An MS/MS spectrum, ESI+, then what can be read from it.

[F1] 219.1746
53.930 4
53.961 4
67.054 8 C5H7+
81.070 11 C6H9+
91.054 9 C7H7+
93.070 19 C7H9+
121.101 9 C9H13+
131.086 9 C10H11+
135.117 10 C10H15+
138.097 5
154.974 9
155.933 8
184.165 5
219.175 100 C15H23O+ precursor
Identity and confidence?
Ion formula C15H23O+; adduct and structure open. Retention 6.1 min.

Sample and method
Organism: Mus musculus
Mass spectrometer: Q Exactive
Preparation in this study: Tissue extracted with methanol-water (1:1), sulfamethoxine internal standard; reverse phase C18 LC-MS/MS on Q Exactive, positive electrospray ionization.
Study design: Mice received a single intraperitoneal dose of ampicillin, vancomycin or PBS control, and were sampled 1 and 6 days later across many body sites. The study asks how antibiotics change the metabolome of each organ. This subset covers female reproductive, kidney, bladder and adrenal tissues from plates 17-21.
Extract: methanol-water (1:1)
Sex: female
Method: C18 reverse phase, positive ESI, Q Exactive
Title: ABX 3D Mouse Plates 17-21
MassIVE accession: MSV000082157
